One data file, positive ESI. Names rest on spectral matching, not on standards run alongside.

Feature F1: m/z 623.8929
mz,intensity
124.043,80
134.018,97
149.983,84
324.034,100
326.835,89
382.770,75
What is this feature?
No confident match or formula. It comes off at 8.0 min. Energy setting: 35.

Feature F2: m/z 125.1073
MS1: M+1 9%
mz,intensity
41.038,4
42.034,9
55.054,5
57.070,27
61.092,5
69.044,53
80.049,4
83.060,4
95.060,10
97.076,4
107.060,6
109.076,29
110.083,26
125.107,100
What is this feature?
Ion formula C7H13N2+; adduct and structure open. Class: Azoles. (p = 1.00). It comes off at 8.0 min. Energy setting: 35.
Peaks:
125.107: C7H13N2+ (precursor)
109.076: C6H9N2+ loss of CH4
97.076: C5H9N2+ loss of C2H4
95.060: C5H7N2+ loss of C2H6
83.060: C4H7N2+ loss of C3H6
80.049: C5H6N+ loss of C2H7N
69.044: C3H5N2+ loss of C4H8
57.070: C4H9+ loss of C3H4N2
55.054: C4H7+ loss of C3H6N2
42.034: C2H4N+ loss of C5H9N
41.038: C3H5+ loss of C4H8N2

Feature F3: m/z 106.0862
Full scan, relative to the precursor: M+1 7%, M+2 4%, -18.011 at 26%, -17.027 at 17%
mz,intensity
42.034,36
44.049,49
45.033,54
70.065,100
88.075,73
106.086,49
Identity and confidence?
Neutral formula C4H11NO2 ([M+H]+); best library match Diethanolamine, SMILES OCCNCCO. Belongs to Organic nitrogen compounds / Organonitrogen compounds. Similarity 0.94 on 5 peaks. It comes off at 8.1 min. Energy setting: 35.
Peaks:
106.086: C4H12NO2+ (precursor)
88.075: C4H10NO+ loss of H2O
70.065: C4H8N+ loss of 2 H2O
45.033: C2H5O+ loss of C2H7NO
44.049: C2H6N+ loss of C2H6O2
42.034: C2H4N+ loss of C2H8O2

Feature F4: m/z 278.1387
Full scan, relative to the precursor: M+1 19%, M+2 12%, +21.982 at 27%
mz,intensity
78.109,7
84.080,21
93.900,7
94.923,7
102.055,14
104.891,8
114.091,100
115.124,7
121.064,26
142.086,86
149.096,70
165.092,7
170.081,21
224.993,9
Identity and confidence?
Likely formula C15H19NO4 ([M+H]+, ion C15H20NO4+). Class: Carboxylic acids and derivatives. (p = 0.95). It comes off at 7.9 min. Energy setting: 35.
Peaks:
170.081: C8H12NO3+
149.096: C10H13O+
142.086: C7H12NO2+
121.064: C8H9O+
114.091: C6H12NO+
102.055: C4H8NO2+
84.080: C5H10N+

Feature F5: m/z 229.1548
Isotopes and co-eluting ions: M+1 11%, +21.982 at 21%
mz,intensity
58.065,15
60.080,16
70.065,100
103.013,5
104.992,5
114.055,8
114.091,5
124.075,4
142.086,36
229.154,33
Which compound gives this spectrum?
Ion formula C11H21N2O3+; adduct and structure open. Class: Carboxylic acids and derivatives. (p = 0.99). It comes off at 7.9 min. Energy setting: 35.
Possible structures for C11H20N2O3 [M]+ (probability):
Tmap, CC(C(=O)N1CCCC1C(=O)[O-])[N+](C)(C)C 30%
other 70%
Peaks:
229.154: C11H21N2O3+ (precursor)
142.086: C7H12NO2+ loss of C4H9NO
124.075: C7H10NO+
114.091: C6H12NO+
114.055: C5H8NO2+
103.013: C2H3N2O3+
70.065: C4H8N+
60.080: C3H10N+
58.065: C3H8N+

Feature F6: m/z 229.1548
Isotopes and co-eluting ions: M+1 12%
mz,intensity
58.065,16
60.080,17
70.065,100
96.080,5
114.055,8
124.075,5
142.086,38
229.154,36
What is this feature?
Ion formula C11H21N2O3+; adduct and structure open. Class: Carboxylic acids and derivatives. (p = 0.99). It comes off at 8.0 min. Energy setting: 35.
Possible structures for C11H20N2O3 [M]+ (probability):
Tmap, CC(C(=O)N1CCCC1C(=O)[O-])[N+](C)(C)C 30%
other 70%
Peaks:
229.154: C11H21N2O3+ (precursor)
142.086: C7H12NO2+ loss of C4H9NO
124.075: C7H10NO+
114.055: C5H8NO2+
96.080: C6H10N+
70.065: C4H8N+
60.080: C3H10N+
58.065: C3H8N+

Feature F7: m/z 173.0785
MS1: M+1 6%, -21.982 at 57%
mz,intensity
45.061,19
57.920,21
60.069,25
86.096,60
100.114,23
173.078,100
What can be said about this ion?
Unassigned. It comes off at 7.8 min. Energy setting: 35.

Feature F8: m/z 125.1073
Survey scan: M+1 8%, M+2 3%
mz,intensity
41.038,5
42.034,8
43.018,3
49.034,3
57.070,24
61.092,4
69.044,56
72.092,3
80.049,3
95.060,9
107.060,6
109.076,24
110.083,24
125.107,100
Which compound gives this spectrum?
Ion formula C7H13N2+; adduct and structure open. Class: Azoles. (p = 1.00). It comes off at 7.8 min. Energy setting: 35.
Peaks:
125.107: C7H13N2+ (precursor)
109.076: C6H9N2+ loss of CH4
95.060: C5H7N2+ loss of C2H6
80.049: C5H6N+ loss of C2H7N
69.044: C3H5N2+ loss of C4H8
57.070: C4H9+ loss of C3H4N2
42.034: C2H4N+ loss of C5H9N
41.038: C3H5+ loss of C4H8N2

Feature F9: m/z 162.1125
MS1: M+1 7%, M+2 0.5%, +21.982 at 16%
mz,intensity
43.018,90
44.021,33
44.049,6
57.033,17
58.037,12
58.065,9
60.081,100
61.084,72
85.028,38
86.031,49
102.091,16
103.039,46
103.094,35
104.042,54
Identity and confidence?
Ion formula C7H16NO3+; adduct and structure open. Class: Organonitrogen compounds. (p = 1.00). It comes off at 7.9 min. Energy setting: 35.
Peaks:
103.039: C4H7O3+ loss of C3H9N
102.091: C5H12NO+ loss of C2H4O2
85.028: C4H5O2+ loss of C3H11NO
60.081: C3H10N+
58.065: C3H8N+
57.033: C3H5O+
44.049: C2H6N+
43.018: C2H3O+

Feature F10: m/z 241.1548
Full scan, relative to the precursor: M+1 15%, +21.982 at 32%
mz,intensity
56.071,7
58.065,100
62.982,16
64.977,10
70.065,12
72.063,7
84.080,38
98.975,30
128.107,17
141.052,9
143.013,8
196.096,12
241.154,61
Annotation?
Ion formula C12H21N2O3+; adduct and structure open. Class: Carboxylic acids and derivatives. (p = 1.00). It comes off at 7.9 min. Energy setting: 35.
Possible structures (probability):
N,N-dimethyl-prolyl-proline, C[N+]1(C)CCCC1C(=O)N1CCCC1C(=O)O as [M]+ 30%
CN(C)CCC=CC(=O)N1CCCC1C(=O)O as [M+H]+ (in silico) 3%
other 67%
Peaks:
241.154: C12H21N2O3+ (precursor)
196.096: C10H14NO3+ loss of C2H7N
128.107: C7H14NO+
84.080: C5H10N+
70.065: C4H8N+
58.065: C3H8N+

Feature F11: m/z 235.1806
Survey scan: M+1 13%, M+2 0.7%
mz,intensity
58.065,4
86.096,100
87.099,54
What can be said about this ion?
Likely formula C14H22N2O ([M+H]+, ion C14H23N2O+). Class: Benzene and substituted derivatives. (p = 0.99). It comes off at 7.8 min. Energy setting: 35.
Peaks:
86.096: C5H12N+
58.065: C3H8N+

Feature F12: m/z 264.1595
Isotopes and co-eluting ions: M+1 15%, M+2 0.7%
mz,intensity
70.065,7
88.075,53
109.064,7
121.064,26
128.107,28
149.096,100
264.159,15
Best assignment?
Ion formula C15H22NO3+; adduct and structure open. Class: Organooxygen compounds. (p = 1.00). It comes off at 7.9 min. Energy setting: 35.
Peaks:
264.159: C15H22NO3+ (precursor)
149.096: C10H13O+
128.107: C7H14NO+
121.064: C8H9O+
109.064: C7H9O+
88.075: C4H10NO+
70.065: C4H8N+

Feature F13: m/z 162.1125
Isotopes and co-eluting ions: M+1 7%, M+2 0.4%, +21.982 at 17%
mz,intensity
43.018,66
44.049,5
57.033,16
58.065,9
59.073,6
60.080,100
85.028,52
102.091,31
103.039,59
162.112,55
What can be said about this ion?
Ion formula C7H16NO3+; adduct and structure open. Class: Organonitrogen compounds. (p = 1.00). It comes off at 7.9 min. Energy setting: 35.
Peaks:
162.112: C7H16NO3+ (precursor)
103.039: C4H7O3+ loss of C3H9N
102.091: C5H12NO+ loss of C2H4O2
85.028: C4H5O2+ loss of C3H11NO
60.080: C3H10N+
58.065: C3H8N+
57.033: C3H5O+
44.049: C2H6N+
43.018: C2H3O+

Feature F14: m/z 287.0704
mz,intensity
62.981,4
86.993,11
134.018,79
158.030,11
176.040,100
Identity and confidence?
Unknown. It comes off at 8.0 min. Energy setting: 35.

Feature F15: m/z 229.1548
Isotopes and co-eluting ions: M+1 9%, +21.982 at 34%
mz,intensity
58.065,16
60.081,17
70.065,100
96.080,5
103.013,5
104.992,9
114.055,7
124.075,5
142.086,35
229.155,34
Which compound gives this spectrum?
Ion formula C11H21N2O3+; adduct and structure open. Class: Carboxylic acids and derivatives. (p = 0.99). It comes off at 7.8 min. Energy setting: 35.
Possible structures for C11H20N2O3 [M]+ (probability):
Tmap, CC(C(=O)N1CCCC1C(=O)[O-])[N+](C)(C)C 30%
other 70%
Peaks:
229.155: C11H21N2O3+ (precursor)
142.086: C7H12NO2+ loss of C4H9NO
124.075: C7H10NO+
114.055: C5H8NO2+
103.013: C2H3N2O3+
96.080: C6H10N+
70.065: C4H8N+
60.081: C3H10N+
58.065: C3H8N+

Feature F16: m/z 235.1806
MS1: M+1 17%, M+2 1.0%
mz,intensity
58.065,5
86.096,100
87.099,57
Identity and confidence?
Likely formula C14H22N2O ([M+H]+, ion C14H23N2O+). Class: Benzene and substituted derivatives. (p = 0.99). It comes off at 8.0 min. Energy setting: 35.
Peaks:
86.096: C5H12N+
58.065: C3H8N+

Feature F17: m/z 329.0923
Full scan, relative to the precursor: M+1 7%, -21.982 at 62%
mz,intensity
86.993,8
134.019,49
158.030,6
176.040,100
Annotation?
Unassigned. It comes off at 8.0 min. Energy setting: 35.

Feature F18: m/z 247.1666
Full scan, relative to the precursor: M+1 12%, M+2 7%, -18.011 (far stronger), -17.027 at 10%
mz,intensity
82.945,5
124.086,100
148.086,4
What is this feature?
Ion formula C12H19N6+; adduct and structure open. (p = 0.92). It comes off at 8.1 min. Energy setting: 35.
Peaks:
148.086: C8H10N3+ loss of C4H9N3
124.086: C6H10N3+

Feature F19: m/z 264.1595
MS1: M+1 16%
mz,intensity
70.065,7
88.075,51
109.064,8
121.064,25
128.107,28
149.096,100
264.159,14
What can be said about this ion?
Ion formula C15H22NO3+; adduct and structure open. Class: Organooxygen compounds. (p = 1.00). It comes off at 8.0 min. Energy setting: 35.
Peaks:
264.159: C15H22NO3+ (precursor)
149.096: C10H13O+
128.107: C7H14NO+
121.064: C8H9O+
109.064: C7H9O+
88.075: C4H10NO+
70.065: C4H8N+

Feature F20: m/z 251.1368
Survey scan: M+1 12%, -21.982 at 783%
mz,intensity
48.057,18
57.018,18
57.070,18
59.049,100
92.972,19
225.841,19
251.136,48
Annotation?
Ion formula C11H20N2NaO3+; adduct and structure open. This ion alone may not settle the call. (p = 0.93). It comes off at 8.1 min. Energy setting: 35.
Peaks:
251.136: C11H20N2NaO3+ (precursor)
59.049: C3H7O+
57.070: C4H9+

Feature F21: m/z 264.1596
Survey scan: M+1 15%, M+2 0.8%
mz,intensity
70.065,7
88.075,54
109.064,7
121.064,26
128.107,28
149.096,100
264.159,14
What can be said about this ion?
Ion formula C15H22NO3+; adduct and structure open. Class: Organooxygen compounds. (p = 1.00). It comes off at 7.8 min. Energy setting: 35.
Peaks:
264.159: C15H22NO3+ (precursor)
149.096: C10H13O+
128.107: C7H14NO+
121.064: C8H9O+
109.064: C7H9O+
88.075: C4H10NO+
70.065: C4H8N+

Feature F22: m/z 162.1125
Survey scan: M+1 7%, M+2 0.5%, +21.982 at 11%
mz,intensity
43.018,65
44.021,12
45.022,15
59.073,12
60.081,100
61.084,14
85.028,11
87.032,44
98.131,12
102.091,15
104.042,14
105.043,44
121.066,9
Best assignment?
Ion formula C7H16NO3+; adduct and structure open. Class: Organonitrogen compounds. (p = 1.00). It comes off at 7.9 min. Energy setting: 35.
Peaks:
102.091: C5H12NO+ loss of C2H4O2
85.028: C4H5O2+ loss of C3H11NO
60.081: C3H10N+
43.018: C2H3O+

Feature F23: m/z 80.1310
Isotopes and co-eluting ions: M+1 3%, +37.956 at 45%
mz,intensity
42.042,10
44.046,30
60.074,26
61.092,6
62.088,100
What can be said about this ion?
No confident match or formula. It comes off at 7.8 min. Energy setting: 35.

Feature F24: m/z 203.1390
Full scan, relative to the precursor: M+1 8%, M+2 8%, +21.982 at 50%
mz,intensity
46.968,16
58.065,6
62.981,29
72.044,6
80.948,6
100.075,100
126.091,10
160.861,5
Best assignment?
Likely formula C9H18N2O3 ([M+H]+, ion C9H19N2O3+). Class: Carboxylic acids and derivatives. (p = 0.93). It comes off at 7.8 min. Energy setting: 35.
Possible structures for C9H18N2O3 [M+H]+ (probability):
N-Acetylisoputreanine, CC(=O)NCCCNCCCC(=O)O 53%
other 47%
Peaks:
126.091: C7H12NO+ loss of C2H7NO2
100.075: C5H10NO+
72.044: C3H6NO+
58.065: C3H8N+

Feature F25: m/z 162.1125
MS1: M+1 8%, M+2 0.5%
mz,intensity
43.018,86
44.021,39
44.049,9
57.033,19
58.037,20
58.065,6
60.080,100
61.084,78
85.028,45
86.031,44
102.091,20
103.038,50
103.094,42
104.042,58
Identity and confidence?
Ion formula C7H16NO3+; adduct and structure open. Class: Organonitrogen compounds. (p = 1.00). It comes off at 8.0 min. Energy setting: 35.
Peaks:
103.038: C4H7O3+ loss of C3H9N
102.091: C5H12NO+ loss of C2H4O2
85.028: C4H5O2+ loss of C3H11NO
60.080: C3H10N+
58.065: C3H8N+
57.033: C3H5O+
44.049: C2H6N+
43.018: C2H3O+

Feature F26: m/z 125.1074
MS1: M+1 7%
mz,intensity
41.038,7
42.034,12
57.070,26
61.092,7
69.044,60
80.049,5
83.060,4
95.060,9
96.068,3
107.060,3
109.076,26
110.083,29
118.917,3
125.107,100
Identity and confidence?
Ion formula C7H13N2+; adduct and structure open. Class: Azoles. (p = 1.00). It comes off at 7.9 min. Energy setting: 35.
Peaks:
125.107: C7H13N2+ (precursor)
109.076: C6H9N2+ loss of CH4
95.060: C5H7N2+ loss of C2H6
83.060: C4H7N2+ loss of C3H6
80.049: C5H6N+ loss of C2H7N
69.044: C3H5N2+ loss of C4H8
57.070: C4H9+ loss of C3H4N2
42.034: C2H4N+ loss of C5H9N
41.038: C3H5+ loss of C4H8N2

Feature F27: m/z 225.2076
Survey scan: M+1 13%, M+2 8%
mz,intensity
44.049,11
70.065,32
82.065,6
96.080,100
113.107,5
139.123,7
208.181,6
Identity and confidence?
Likely formula C12H24N4 ([M+H]+, ion C12H25N4+). (p = 0.91). It comes off at 7.8 min. Energy setting: 35.
Possible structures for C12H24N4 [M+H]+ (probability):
CC1CC2NC(C)NC3NC(C)CC(N1)C23 16%
5,12-dimethyl-1,4,8,11-tetrazacyclotetradeca-4,11-diene, CC1=NCCNCCC(C)=NCCNCC1 8%
CC1CC2NC(C)CC3NC(C)CC(N1)N32 7%
other 69%
Peaks:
208.181: C12H22N3+ loss of NH3
139.123: C8H15N2+ loss of C4H10N2
113.107: C6H13N2+
96.080: C6H10N+
82.065: C5H8N+
70.065: C4H8N+
44.049: C2H6N+

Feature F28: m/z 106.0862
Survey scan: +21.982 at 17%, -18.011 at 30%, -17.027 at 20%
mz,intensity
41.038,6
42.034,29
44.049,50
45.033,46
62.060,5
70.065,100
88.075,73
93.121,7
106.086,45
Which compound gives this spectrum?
[M+H]+ of Diethanolamine (C4H11NO2); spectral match. OCCNCCO. Belongs to Organic nitrogen compounds / Organonitrogen compounds. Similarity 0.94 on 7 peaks. It comes off at 7.9 min. Energy setting: 35.
Peaks:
106.086: C4H12NO2+ (precursor)
88.075: C4H10NO+ loss of H2O
70.065: C4H8N+ loss of 2 H2O
62.060: C2H8NO+ loss of C2H4O
45.033: C2H5O+ loss of C2H7NO
44.049: C2H6N+ loss of C2H6O2
42.034: C2H4N+ loss of C2H8O2
41.038: C3H5+ loss of CH7NO2

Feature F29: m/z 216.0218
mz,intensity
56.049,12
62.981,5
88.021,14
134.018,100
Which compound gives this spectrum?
Unassigned. It comes off at 8.0 min. Energy setting: 35.

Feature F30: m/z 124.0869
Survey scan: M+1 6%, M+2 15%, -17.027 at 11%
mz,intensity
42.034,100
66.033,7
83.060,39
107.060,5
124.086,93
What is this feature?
Ion formula C6H10N3+; adduct and structure open. (p = 0.98). It comes off at 8.1 min. Energy setting: 35.
Peaks:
124.086: C6H10N3+ (precursor)
107.060: C6H7N2+ loss of NH3
83.060: C4H7N2+ loss of C2H3N
66.033: C4H4N+ loss of C2H6N2
42.034: C2H4N+ loss of C4H6N2

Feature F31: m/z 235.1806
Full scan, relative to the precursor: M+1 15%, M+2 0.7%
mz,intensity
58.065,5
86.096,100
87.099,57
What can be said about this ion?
Likely formula C14H22N2O ([M+H]+, ion C14H23N2O+). Class: Benzene and substituted derivatives. (p = 0.99). It comes off at 7.9 min. Energy setting: 35.
Peaks:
86.096: C5H12N+
58.065: C3H8N+

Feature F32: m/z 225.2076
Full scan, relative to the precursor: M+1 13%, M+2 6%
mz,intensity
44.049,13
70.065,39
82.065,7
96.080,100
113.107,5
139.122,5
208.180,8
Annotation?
Likely formula C12H24N4 ([M+H]+, ion C12H25N4+). (p = 0.91). It comes off at 8.1 min. Energy setting: 35.
Possible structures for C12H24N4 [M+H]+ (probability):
CC1CC2NC(C)NC3NC(C)CC(N1)C23 16%
5,12-dimethyl-1,4,8,11-tetrazacyclotetradeca-4,11-diene, CC1=NCCNCCC(C)=NCCNCC1 8%
CC1CC2NC(C)CC3NC(C)CC(N1)N32 7%
other 69%
Peaks:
208.180: C12H22N3+ loss of NH3
139.122: C8H15N2+ loss of C4H10N2
113.107: C6H13N2+
96.080: C6H10N+
82.065: C5H8N+
70.065: C4H8N+
44.049: C2H6N+

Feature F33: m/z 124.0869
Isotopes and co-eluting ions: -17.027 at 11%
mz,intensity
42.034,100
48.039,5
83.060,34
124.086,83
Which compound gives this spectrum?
Ion formula C6H10N3+; adduct and structure open. (p = 0.98). It comes off at 7.9 min. Energy setting: 35.
Peaks:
124.086: C6H10N3+ (precursor)
83.060: C4H7N2+ loss of C2H3N
42.034: C2H4N+ loss of C4H6N2

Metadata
Organism or sample type: Homo sapiens
Instrument: Thermo Orbitrap Fusion Lumos Tribrid
This injection: clinical group: leukemia, short-term responder to CD19 CAR T therapy; material: bone marrow serum; method: HILIC positive; time: day 28 after CAR T infusion; treatment: CD19 CAR T cell therapy; sample source: Bone marrow serum
Data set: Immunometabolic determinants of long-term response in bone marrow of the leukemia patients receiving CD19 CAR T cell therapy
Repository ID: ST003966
